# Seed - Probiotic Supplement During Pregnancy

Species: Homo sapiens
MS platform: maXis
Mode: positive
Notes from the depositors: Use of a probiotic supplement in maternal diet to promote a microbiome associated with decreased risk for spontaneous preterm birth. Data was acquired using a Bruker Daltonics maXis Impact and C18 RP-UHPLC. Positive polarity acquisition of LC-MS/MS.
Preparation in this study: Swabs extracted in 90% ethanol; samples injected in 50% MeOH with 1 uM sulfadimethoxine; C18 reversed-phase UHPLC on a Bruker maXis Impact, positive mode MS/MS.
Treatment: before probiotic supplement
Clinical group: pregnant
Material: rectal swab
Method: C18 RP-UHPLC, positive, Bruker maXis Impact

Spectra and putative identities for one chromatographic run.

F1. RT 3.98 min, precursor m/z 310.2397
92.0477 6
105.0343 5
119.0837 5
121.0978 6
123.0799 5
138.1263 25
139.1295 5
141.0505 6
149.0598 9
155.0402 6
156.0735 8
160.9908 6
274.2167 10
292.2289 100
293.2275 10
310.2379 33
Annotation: The ion is C18H32NO3+.
Peaks: 310.2379: C18H32NO3+ (precursor) | 292.2289: C18H30NO2+ (H2O lost) | 274.2167: C18H28NO+ (2 H2O lost) | 149.0598: C9H9O2+ (C9H23NO lost) | 138.1263: C9H16N+ (C9H16O3 lost) | 123.0799: C8H11O+ (C10H21NO2 lost) | 105.0343: C7H5O+

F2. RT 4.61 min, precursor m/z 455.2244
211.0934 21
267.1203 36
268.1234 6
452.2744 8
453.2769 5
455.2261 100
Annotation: Ion formula probably C21H36NaO9+.
Peaks: 455.2261: C21H36NaO9+ (precursor) | 211.0934: C9H16NaO4+

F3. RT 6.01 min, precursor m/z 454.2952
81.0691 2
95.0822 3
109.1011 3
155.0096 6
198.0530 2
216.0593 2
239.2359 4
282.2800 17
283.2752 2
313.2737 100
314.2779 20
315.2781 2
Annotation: [M+H]+ of LPE 16:0, C21H44NO7P (rule-based lipid annotation).
Peaks: 313.2737: C19H37O3+ (C2H8NO4P lost) | 282.2800: C18H36NO+ (C3H9O6P lost) | 155.0096: C3H8O5P+

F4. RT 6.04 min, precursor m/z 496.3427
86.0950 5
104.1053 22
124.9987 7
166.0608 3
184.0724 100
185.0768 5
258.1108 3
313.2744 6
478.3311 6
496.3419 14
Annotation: Lipid LPC 16:0 (C24H50NO7P, [M+H]+), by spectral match. Class: lysophosphatidylcholine.
Peaks: 496.3419: C24H51NO7P+ (precursor) | 478.3311: C24H49NO6P+ (H2O lost) | 313.2744: C19H37O3+ (C5H14NO4P lost) | 184.0724: C5H15NO4P+ | 124.9987: C2H6O4P+ | 104.1053: C5H14NO+ | 86.0950: C5H12N+

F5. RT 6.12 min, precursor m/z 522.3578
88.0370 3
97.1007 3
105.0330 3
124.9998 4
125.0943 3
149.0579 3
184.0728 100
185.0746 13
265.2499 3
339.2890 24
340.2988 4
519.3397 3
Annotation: The ion is C26H53NO7P+. Class: Glycerophospholipids.
Peaks: 340.2988: C24H38N+ (C2H15O7P lost) | 339.2890: C21H39O3+ (C5H14NO4P lost) | 184.0728: C5H15NO4P+

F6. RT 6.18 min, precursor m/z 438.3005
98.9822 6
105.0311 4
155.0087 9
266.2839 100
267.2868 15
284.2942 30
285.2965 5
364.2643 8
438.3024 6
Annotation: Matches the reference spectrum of LPE O-16:1: C21H44NO6P, ion [M+H]+. Belongs to ether lysophosphatidylethanolamine.
Peaks: 438.3024: C21H45NO6P+ (precursor) | 364.2643: C18H39NO4P+ (C3H6O2 lost) | 284.2942: C18H38NO+ (C3H7O5P lost) | 266.2839: C18H36N+ (C3H9O6P lost)

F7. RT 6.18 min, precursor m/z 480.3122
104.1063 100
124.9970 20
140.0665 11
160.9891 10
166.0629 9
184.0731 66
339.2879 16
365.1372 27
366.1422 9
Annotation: The ion is C23H47NO7P+. Class: Glycerophospholipids.
Peaks: 339.2879: C21H39O3+ (C2H8NO4P lost) | 184.0731: C5H15NO4P+ | 166.0629: C5H13NO3P+ | 104.1063: C5H14NO+

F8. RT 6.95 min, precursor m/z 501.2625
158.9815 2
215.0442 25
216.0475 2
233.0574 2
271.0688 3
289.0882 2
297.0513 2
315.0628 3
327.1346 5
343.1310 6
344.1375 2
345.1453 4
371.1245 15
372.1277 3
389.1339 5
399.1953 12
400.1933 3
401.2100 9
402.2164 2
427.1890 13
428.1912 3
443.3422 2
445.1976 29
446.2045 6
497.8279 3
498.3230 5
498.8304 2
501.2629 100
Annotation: No annotation.

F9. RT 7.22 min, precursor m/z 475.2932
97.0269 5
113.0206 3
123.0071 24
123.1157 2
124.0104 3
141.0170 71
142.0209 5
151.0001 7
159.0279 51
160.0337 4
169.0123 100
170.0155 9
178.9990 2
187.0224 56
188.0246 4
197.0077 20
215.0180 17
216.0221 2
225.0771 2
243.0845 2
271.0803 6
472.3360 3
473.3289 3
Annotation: Likely formula C24H42O9 ([M+H]+, ion C24H43O9+). Class: Carboxylic acids and derivatives.
Chance of each structure for C24H42O9 [M+H]+: CCCCOC(=O)CC(C(=O)OCCCC)C(C(=O)OCCCC)C(O)C(=O)OCCCC (in silico) 0.12 | none of these 0.88
Peaks: 215.0180: C8H7O7+ | 197.0077: C8H5O6+ | 187.0224: C7H7O6+ | 169.0123: C7H5O5+ | 159.0279: C6H7O5+ | 141.0170: C6H5O4+ | 97.0269: C5H5O2+
